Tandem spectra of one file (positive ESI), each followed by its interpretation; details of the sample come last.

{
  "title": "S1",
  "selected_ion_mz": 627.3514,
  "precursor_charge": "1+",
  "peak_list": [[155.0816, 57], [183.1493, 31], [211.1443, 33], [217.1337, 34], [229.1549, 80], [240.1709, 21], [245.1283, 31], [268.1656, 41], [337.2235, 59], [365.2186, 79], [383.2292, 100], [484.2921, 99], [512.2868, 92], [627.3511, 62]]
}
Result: Ion C32H47N6O7+, likely [M+H]+ of C32H46N6O7; structure open. Likely class: Polypeptides. tR 3.3 min.
Peaks:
627.3511 = C32H47N6O7+ precursor
512.2868 = C27H38N5O5+
484.2921 = C26H38N5O4+
383.2292 = C18H31N4O5+
365.2186 = C18H29N4O4+
268.1656 = C13H22N3O3+
245.1283 = C14H17N2O2+
240.1709 = C12H22N3O2+
229.1549 = C11H21N2O3+
217.1337 = C13H17N2O+
211.1443 = C11H19N2O2+
183.1493 = C10H19N2O+
155.0816 = C7H11N2O2+
Chance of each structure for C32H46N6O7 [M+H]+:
Isoleucine, L-prolyl-phenylalanyl-prolylglycyl-prolyl-, CCC(C)C(NC(=O)C1CCCN1C(=O)CNC(=O)C1CCCN1C(=O)C(Cc1ccccc1)NC(=O)C1CCCN1)C(=O)O: 0.12
CC(C)CC(NC(=O)C1CCCN1C(=O)CNC(=O)C1CCCN1C(=O)C(N)Cc1ccccc1)C(=O)N1CCCC1C(=O)O (in silico): 0.03
none of these: 0.85

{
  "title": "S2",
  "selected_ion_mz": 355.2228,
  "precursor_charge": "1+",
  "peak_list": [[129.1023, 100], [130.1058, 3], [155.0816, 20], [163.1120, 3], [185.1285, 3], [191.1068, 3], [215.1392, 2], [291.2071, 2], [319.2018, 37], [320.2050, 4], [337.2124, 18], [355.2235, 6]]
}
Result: Ion C18H31N2O5+, likely [M+H]+ of C18H30N2O5; structure open. Likely class: Carboxylic acids and derivatives. tR 3.4 min.
Peaks:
355.2235 = C18H31N2O5+ precursor
337.2124 = C18H29N2O4+
319.2018 = C18H27N2O3+
155.0816 = C7H11N2O2+
129.1023 = C6H13N2O+

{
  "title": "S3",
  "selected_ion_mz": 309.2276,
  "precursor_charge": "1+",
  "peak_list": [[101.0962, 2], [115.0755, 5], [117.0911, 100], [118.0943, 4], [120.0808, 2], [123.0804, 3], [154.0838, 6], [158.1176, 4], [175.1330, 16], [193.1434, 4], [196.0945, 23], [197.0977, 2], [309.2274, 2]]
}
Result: Ion C15H33O6+, likely [M+H]+ of C15H32O6; structure open. Likely class: Organooxygen compounds. tR 3.4 min.
Peaks:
309.2274 = C15H33O6+ precursor
175.1330 = C9H19O3+
117.0911 = C6H13O2+
115.0755 = C6H11O2+
Chance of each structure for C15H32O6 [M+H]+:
PPG (5), CC(O)COC(C)COC(C)COC(C)COC(C)CO: 0.19
OCCCOCCCOCCCOCCCOCCCO: 0.10
CC(O)COCC(C)OC(C)COCC(C)OC(C)CO: 0.08
CC(O)COC(C)COCC(C)OCC(C)OCC(C)O: 0.05
CC(O)COCC(C)OCC(C)OCC(C)OCC(C)O (in silico): 0.03
none of these: 0.55

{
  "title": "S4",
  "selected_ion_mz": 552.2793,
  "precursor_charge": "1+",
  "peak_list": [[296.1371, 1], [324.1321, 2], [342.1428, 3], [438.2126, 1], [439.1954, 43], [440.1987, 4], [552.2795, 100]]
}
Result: Ion C27H39N5NaO6+, likely [M+Na]+ of C27H39N5O6; structure open. Likely class: Polypeptides. tR 3.4 min.
Peaks:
552.2795 = C27H39N5NaO6+ precursor
342.1428 = C16H21N3NaO4+
Chance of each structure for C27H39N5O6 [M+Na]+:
CCC(C)C(NC(=O)C1CCCN1C(=O)C(Cc1ccccc1)NC(=O)C1CCCN1C(=O)CN)C(=O)O: 0.48
CC(C)CC(NC(=O)C1CCCN1C(=O)C(Cc1ccccc1)NC(=O)C1CCCN1C(=O)CN)C(=O)O: 0.11
none of these: 0.41

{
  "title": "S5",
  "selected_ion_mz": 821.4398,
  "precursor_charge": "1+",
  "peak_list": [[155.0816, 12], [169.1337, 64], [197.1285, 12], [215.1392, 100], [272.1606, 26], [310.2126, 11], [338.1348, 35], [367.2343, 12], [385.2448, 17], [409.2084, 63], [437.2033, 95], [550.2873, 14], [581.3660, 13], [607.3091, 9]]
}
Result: Ion C38H61N8O12+, likely [M+H]+ of C38H60N8O12; structure open. Likely class: Polypeptides. tR 3.5 min.
Peaks:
310.2126 = C16H28N3O3+
215.1392 = C10H19N2O3+
197.1285 = C10H17N2O2+
169.1337 = C9H17N2O+
155.0816 = C7H11N2O2+
Chance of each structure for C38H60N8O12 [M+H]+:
CC(C)CC(NC(=O)C(NC(=O)C1CCCN1C(=O)C(CCC(=O)O)NC(=O)C1CCC(=O)N1)C(C)C)C(=O)NCC(=O)N1CCCC1C(=O)NC(C(=O)O)C(C)C (in silico): 0.20
none of these: 0.80

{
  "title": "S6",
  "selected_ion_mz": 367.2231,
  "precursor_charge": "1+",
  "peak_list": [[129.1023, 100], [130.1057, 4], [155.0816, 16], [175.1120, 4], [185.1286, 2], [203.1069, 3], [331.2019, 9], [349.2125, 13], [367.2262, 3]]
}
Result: Tentative composition C19H31N2O5+. tR 3.5 min.
Peaks:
367.2262 = C19H31N2O5+ precursor
349.2125 = C19H29N2O4+
331.2019 = C19H27N2O3+
155.0816 = C7H11N2O2+
129.1023 = C6H13N2O+

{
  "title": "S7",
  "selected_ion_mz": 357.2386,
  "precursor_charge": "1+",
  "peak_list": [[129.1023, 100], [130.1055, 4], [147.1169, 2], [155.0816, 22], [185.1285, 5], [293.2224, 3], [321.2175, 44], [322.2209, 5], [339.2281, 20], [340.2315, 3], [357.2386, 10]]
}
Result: Ion C18H33N2O5+, likely [M+H]+ of C18H32N2O5; structure open. Likely class: Carboxylic acids and derivatives. tR 3.6 min.
Peaks:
357.2386 = C18H33N2O5+ precursor
339.2281 = C18H31N2O4+
321.2175 = C18H29N2O3+
185.1285 = C9H17N2O2+
155.0816 = C7H11N2O2+
129.1023 = C6H13N2O+

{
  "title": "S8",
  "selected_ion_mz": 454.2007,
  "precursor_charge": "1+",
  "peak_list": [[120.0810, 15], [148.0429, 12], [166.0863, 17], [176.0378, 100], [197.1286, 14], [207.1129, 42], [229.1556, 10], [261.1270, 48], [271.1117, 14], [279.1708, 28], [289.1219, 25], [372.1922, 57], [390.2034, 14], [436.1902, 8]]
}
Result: Ion C21H32N3O6S+, likely [M+H]+ of C21H31N3O6S; structure open. Likely class: Polypeptides. tR 3.6 min.
Peaks:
436.1902 = C21H30N3O5S+
390.2034 = C20H28N3O5+
372.1922 = C20H26N3O4+
279.1708 = C15H23N2O3+
229.1556 = C11H21N2O3+
207.1129 = C11H15N2O2+
197.1286 = C10H17N2O2+
176.0378 = C6H10NO3S+
166.0863 = C9H12NO2+
148.0429 = C5H10NO2S+
120.0810 = C8H10N+
Chance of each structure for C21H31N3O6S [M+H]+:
CC(C)CC(NC(=O)C(CCS(C)=O)NC=O)C(=O)NC(Cc1ccccc1)C(=O)O (in silico): 0.12
none of these: 0.88

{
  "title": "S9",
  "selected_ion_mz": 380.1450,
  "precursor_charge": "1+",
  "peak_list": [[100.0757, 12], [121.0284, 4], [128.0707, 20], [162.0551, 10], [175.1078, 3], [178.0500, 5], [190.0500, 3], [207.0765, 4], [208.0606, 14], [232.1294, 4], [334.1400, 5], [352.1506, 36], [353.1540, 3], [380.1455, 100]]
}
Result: Ion C17H22N3O7+, likely [M+H]+ of C17H21N3O7; structure open. tR 3.6 min.
Peaks:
380.1455 = C17H22N3O7+ precursor
352.1506 = C16H22N3O6+
334.1400 = C16H20N3O5+
232.1294 = C9H18N3O4+
208.0606 = C10H10NO4+
207.0765 = C10H11N2O3+
190.0500 = C10H8NO3+
178.0500 = C9H8NO3+
175.1078 = C7H15N2O3+
162.0551 = C9H8NO2+
128.0707 = C6H10NO2+
121.0284 = C7H5O2+
100.0757 = C5H10NO+
Chance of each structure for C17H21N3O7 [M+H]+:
O=CN(O)CCCCC(NC(=O)C1COC(c2ccccc2O)=N1)C(=O)O (in silico): 0.10
none of these: 0.90

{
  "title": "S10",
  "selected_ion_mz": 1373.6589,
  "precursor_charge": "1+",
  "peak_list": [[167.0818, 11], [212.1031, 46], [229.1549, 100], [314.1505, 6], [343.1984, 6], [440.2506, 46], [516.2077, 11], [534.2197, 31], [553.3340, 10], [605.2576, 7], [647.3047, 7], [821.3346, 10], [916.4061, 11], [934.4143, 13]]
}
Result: Unknown. tR 3.7 min.

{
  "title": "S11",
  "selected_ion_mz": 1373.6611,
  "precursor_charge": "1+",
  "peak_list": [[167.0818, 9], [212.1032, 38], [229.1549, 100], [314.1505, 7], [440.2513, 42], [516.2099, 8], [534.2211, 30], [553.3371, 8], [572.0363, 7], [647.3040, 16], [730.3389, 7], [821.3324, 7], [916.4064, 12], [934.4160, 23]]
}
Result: No annotation. tR 3.7 min.

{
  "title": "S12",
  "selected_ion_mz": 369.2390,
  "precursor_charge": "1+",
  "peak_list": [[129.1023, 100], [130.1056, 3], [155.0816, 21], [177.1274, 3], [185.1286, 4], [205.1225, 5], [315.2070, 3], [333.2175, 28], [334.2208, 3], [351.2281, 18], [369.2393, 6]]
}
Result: Ion C19H33N2O5+, likely [M+H]+ of C19H32N2O5; structure open. Likely class: Carboxylic acids and derivatives. tR 3.8 min.
Peaks:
369.2393 = C19H33N2O5+ precursor
351.2281 = C19H31N2O4+
333.2175 = C19H29N2O3+
205.1225 = C13H17O2+
155.0816 = C7H11N2O2+
129.1023 = C6H13N2O+
Chance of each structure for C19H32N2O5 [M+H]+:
CCCCCCC=C(C(=O)O)C(O)C(C)C(=O)NC1CCCCNC1=O (in silico): 0.10
none of these: 0.90

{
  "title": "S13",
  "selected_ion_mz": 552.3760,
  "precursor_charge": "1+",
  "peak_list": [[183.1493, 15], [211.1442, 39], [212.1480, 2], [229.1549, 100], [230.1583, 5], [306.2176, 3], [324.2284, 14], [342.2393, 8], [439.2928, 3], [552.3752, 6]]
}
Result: Ion C28H50N5O6+, likely [M+H]+ of C28H49N5O6; structure open. Likely class: Carboxylic acids and derivatives. tR 3.8 min.
Peaks:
552.3752 = C28H50N5O6+ precursor
342.2393 = C17H32N3O4+
324.2284 = C17H30N3O3+
229.1549 = C11H21N2O3+
211.1442 = C11H19N2O2+
183.1493 = C10H19N2O+
Chance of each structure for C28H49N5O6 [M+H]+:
CC(C)CC(N)C(=O)N1CCCC1C(=O)NC(CC(C)C)C(=O)N1CCCC1C(=O)NC(CC(C)C)C(=O)O: 0.33
CCC(C)C(N)C(=O)N1CCCC1C(=O)NC(C(=O)N1CCCC1C(=O)NC(C(=O)O)C(C)CC)C(C)CC (in silico): 0.10
none of these: 0.57

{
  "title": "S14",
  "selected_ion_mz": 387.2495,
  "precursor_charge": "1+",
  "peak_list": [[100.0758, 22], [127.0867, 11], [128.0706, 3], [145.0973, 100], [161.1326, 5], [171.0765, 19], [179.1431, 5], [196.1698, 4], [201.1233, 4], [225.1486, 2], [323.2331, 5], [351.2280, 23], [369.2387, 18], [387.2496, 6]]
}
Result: Ion C19H35N2O6+, likely [M+H]+ of C19H34N2O6; structure open. Likely class: Carboxylic acids and derivatives. tR 3.9 min.
Peaks:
387.2496 = C19H35N2O6+ precursor
369.2387 = C19H33N2O5+
351.2280 = C19H31N2O4+
323.2331 = C18H31N2O3+
179.1431 = C12H19O+
171.0765 = C7H11N2O3+
161.1326 = C12H17+
145.0973 = C6H13N2O2+
127.0867 = C6H11N2O+
100.0758 = C5H10NO+

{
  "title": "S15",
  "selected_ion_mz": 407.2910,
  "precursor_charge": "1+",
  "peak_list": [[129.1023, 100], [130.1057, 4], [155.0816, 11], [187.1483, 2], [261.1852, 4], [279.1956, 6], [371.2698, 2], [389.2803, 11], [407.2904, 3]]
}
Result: Tentative composition C23H39N2O4+. tR 4.0 min.
Peaks:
407.2904 = C23H39N2O4+ precursor
389.2803 = C23H37N2O3+
279.1956 = C17H27O3+
155.0816 = C7H11N2O2+
129.1023 = C6H13N2O+

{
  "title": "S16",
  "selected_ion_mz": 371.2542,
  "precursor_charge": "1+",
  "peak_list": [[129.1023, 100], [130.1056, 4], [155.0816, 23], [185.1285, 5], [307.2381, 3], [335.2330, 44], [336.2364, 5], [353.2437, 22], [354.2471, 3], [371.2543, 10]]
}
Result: Ion C19H35N2O5+, likely [M+H]+ of C19H34N2O5; structure open. Likely class: Carboxylic acids and derivatives. tR 4.0 min.
Peaks:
371.2543 = C19H35N2O5+ precursor
353.2437 = C19H33N2O4+
335.2330 = C19H31N2O3+
185.1285 = C9H17N2O2+
155.0816 = C7H11N2O2+
129.1023 = C6H13N2O+

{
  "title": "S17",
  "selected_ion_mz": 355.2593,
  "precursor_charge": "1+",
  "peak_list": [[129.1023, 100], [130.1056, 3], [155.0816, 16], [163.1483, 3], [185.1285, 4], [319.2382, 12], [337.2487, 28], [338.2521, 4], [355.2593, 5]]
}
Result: Ion C19H35N2O4+, likely [M+H]+ of C19H34N2O4; structure open. Likely class: Carboxylic acids and derivatives. tR 4.1 min.
Peaks:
355.2593 = C19H35N2O4+ precursor
337.2487 = C19H33N2O3+
319.2382 = C19H31N2O2+
155.0816 = C7H11N2O2+
129.1023 = C6H13N2O+

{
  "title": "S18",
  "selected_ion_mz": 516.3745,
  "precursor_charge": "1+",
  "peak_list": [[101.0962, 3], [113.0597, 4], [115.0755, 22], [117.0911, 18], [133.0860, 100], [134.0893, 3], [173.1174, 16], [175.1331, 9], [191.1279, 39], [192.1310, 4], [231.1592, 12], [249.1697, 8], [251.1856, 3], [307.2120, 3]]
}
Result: Ion C24H54NO10+, likely [M+NH4]+ of C24H50O10; structure open. tR 4.4 min.
Peaks:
249.1697 = C12H25O5+
231.1592 = C12H23O4+
191.1279 = C9H19O4+
175.1331 = C9H19O3+
173.1174 = C9H17O3+
133.0860 = C6H13O3+
117.0911 = C6H13O2+
115.0755 = C6H11O2+
113.0597 = C6H9O2+

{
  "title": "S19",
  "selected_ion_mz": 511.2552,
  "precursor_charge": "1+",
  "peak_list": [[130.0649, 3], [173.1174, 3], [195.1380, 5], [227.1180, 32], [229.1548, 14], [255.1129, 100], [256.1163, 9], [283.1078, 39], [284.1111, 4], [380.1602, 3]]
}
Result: Ion C27H35N4O6+, likely [M+H]+ of C27H34N4O6; structure open. tR 4.4 min.
Peaks:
283.1078 = C16H15N2O3+
255.1129 = C15H15N2O2+
229.1548 = C11H21N2O3+
227.1180 = C14H15N2O+
195.1380 = C12H19O2+

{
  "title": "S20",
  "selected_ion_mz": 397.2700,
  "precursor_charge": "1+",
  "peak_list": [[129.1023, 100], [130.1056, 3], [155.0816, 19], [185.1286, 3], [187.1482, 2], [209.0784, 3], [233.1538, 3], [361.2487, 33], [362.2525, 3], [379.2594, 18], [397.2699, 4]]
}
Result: The ion is C21H37N2O5+. Likely class: Carboxylic acids and derivatives. tR 4.6 min.
Peaks:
397.2699 = C21H37N2O5+ precursor
379.2594 = C21H35N2O4+
361.2487 = C21H33N2O3+
155.0816 = C7H11N2O2+
129.1023 = C6H13N2O+

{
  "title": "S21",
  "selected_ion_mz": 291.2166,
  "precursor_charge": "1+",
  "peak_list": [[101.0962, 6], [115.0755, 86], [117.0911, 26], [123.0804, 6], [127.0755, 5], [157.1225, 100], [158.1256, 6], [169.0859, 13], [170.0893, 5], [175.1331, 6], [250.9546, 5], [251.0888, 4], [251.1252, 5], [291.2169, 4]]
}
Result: Ion C15H31O5+, likely [M+H]+ of C15H30O5; structure open. tR 4.7 min.
Peaks:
291.2169 = C15H31O5+ precursor
175.1331 = C9H19O3+
157.1225 = C9H17O2+
127.0755 = C7H11O2+
123.0804 = C8H11O+
117.0911 = C6H13O2+
115.0755 = C6H11O2+
101.0962 = C6H13O+

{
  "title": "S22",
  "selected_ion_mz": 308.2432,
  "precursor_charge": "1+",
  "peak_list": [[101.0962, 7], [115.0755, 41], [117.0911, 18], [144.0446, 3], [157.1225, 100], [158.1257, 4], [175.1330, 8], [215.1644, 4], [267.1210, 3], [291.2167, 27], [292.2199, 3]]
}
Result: Ion C15H34NO5+, likely [M+NH4]+ of C15H30O5; structure open. tR 4.7 min.
Peaks:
291.2167 = C15H31O5+
175.1330 = C9H19O3+
157.1225 = C9H17O2+
117.0911 = C6H13O2+
115.0755 = C6H11O2+
101.0962 = C6H13O+

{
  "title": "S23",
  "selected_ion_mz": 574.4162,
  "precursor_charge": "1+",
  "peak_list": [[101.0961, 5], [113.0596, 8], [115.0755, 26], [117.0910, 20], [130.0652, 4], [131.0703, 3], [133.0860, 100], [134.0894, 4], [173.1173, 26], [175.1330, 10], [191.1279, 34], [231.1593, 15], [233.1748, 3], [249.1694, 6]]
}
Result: Ion C27H60NO11+, likely [M+NH4]+ of C27H56O11; structure open. tR 4.8 min.
Peaks:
249.1694 = C12H25O5+
231.1593 = C12H23O4+
191.1279 = C9H19O4+
175.1330 = C9H19O3+
173.1173 = C9H17O3+
133.0860 = C6H13O3+
117.0910 = C6H13O2+
115.0755 = C6H11O2+
113.0596 = C6H9O2+
101.0961 = C6H13O+

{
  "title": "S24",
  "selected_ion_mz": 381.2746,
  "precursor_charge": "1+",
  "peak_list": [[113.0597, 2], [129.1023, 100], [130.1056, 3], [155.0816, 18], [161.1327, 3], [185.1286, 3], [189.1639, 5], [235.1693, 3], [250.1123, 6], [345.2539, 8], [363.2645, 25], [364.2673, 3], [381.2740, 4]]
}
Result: Ion C21H37N2O4+, likely [M+H]+ of C21H36N2O4; structure open. tR 4.8 min.
Peaks:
381.2740 = C21H37N2O4+ precursor
363.2645 = C21H35N2O3+
345.2539 = C21H33N2O2+
189.1639 = C14H21+
155.0816 = C7H11N2O2+
129.1023 = C6H13N2O+

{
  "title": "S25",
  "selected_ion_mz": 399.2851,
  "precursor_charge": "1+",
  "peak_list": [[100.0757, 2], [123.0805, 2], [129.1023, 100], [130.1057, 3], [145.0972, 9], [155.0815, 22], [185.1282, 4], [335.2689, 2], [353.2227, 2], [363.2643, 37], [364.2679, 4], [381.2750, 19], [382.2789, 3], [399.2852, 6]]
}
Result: Tentative composition C21H39N2O5+. tR 4.9 min.
Peaks:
399.2852 = C21H39N2O5+ precursor
381.2750 = C21H37N2O4+
363.2643 = C21H35N2O3+
185.1282 = C9H17N2O2+
155.0815 = C7H11N2O2+
145.0972 = C6H13N2O2+
129.1023 = C6H13N2O+

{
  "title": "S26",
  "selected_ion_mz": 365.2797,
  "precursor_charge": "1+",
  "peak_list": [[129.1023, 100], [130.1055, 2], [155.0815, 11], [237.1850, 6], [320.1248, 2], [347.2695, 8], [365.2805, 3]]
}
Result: Ion C21H37N2O3+, likely [M+H]+ of C21H36N2O3; structure open. Likely class: Carboxylic acids and derivatives. tR 5.0 min.
Peaks:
365.2805 = C21H37N2O3+ precursor
347.2695 = C21H35N2O2+
237.1850 = C15H25O2+
155.0815 = C7H11N2O2+
129.1023 = C6H13N2O+

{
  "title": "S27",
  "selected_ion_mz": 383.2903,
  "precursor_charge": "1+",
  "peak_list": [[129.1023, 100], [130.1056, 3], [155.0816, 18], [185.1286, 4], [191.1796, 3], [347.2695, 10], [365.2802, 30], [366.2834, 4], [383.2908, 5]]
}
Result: Ion C21H39N2O4+, likely [M+H]+ of C21H38N2O4; structure open. Likely class: Carboxylic acids and derivatives. tR 5.2 min.
Peaks:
383.2908 = C21H39N2O4+ precursor
365.2802 = C21H37N2O3+
347.2695 = C21H35N2O2+
185.1286 = C9H17N2O2+
155.0816 = C7H11N2O2+
129.1023 = C6H13N2O+

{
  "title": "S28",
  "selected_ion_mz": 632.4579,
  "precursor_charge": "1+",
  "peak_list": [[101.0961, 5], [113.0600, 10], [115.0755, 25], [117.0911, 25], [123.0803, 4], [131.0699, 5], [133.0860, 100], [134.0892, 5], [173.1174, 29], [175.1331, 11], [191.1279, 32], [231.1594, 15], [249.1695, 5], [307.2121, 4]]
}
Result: Ion C30H66NO12+, likely [M+NH4]+ of C30H62O12; structure open. tR 5.2 min.
Peaks:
249.1695 = C12H25O5+
231.1594 = C12H23O4+
191.1279 = C9H19O4+
175.1331 = C9H19O3+
173.1174 = C9H17O3+
133.0860 = C6H13O3+
131.0699 = C6H11O3+
123.0803 = C8H11O+
117.0911 = C6H13O2+
115.0755 = C6H11O2+
113.0600 = C6H9O2+
101.0961 = C6H13O+

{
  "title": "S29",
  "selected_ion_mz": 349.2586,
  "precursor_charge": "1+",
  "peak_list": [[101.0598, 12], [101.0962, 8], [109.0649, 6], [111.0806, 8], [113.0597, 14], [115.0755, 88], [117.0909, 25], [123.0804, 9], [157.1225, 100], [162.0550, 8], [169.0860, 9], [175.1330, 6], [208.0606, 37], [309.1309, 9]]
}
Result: The ion is C18H37O6+. tR 5.3 min.
Peaks:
175.1330 = C9H19O3+
169.0860 = C9H13O3+
157.1225 = C9H17O2+
123.0804 = C8H11O+
117.0909 = C6H13O2+
115.0755 = C6H11O2+
113.0597 = C6H9O2+
111.0806 = C7H11O+
109.0649 = C7H9O+
101.0962 = C6H13O+
101.0598 = C5H9O2+

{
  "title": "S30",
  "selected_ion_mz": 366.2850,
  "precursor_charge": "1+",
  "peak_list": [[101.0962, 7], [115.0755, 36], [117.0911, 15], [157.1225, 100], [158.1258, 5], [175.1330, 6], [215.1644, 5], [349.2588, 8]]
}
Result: Ion C18H40NO6+, likely [M+NH4]+ of C18H36O6; structure open. tR 5.4 min.
Peaks:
349.2588 = C18H37O6+
175.1330 = C9H19O3+
157.1225 = C9H17O2+
117.0911 = C6H13O2+
115.0755 = C6H11O2+
101.0962 = C6H13O+
Chance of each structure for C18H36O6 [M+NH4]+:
1,5,9,13,17,21-hexaoxacyclotetracosane, C1COCCCOCCCOCCCOCCCOCCCOC1: 0.08
CC1COC(C)COC(C)COC(C)COC(C)COC(C)CO1: 0.08
none of these: 0.84

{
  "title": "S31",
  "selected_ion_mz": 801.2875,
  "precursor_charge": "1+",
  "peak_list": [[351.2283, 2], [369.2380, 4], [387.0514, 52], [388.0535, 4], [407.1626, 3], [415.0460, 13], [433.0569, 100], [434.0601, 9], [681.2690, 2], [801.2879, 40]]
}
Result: Not annotated. tR 5.9 min.

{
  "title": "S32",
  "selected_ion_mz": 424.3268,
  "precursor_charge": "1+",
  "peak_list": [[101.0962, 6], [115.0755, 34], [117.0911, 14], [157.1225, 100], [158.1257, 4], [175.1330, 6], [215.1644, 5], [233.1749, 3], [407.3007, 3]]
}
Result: Ion C21H46NO7+, likely [M+NH4]+ of C21H42O7; structure open. Likely class: Organooxygen compounds. tR 6.0 min.
Peaks:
215.1644 = C12H23O3+
175.1330 = C9H19O3+
157.1225 = C9H17O2+
117.0911 = C6H13O2+
115.0755 = C6H11O2+
101.0962 = C6H13O+
Chance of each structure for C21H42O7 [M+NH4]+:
C=CCOCC(C)OCC(C)OCC(C)OCC(C)OCC(C)OCC(C)O: 0.46
none of these: 0.54

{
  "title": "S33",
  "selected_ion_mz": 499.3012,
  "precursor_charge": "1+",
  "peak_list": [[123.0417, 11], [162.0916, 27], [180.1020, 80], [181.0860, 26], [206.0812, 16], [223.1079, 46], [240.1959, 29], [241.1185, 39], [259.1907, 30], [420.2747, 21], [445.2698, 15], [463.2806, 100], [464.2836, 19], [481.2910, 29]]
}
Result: Ion C25H43N2O8+, likely [M+H]+ of C25H42N2O8; structure open. tR 6.0 min.
Peaks:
481.2910 = C25H41N2O7+
463.2806 = C25H39N2O6+
445.2698 = C25H37N2O5+
420.2747 = C24H38NO5+
259.1907 = C14H27O4+
241.1185 = C11H17N2O4+
240.1959 = C14H26NO2+
223.1079 = C11H15N2O3+
206.0812 = C11H12NO3+
181.0860 = C10H13O3+
180.1020 = C10H14NO2+
162.0916 = C10H12NO+

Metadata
Source: Streptomyces sp.
Acquired on: Q Exactive
Method: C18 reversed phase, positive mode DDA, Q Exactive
Medium: ISP-2 agar
Extract: methanol
Material: culture extract
Time: 14 days
Dataset: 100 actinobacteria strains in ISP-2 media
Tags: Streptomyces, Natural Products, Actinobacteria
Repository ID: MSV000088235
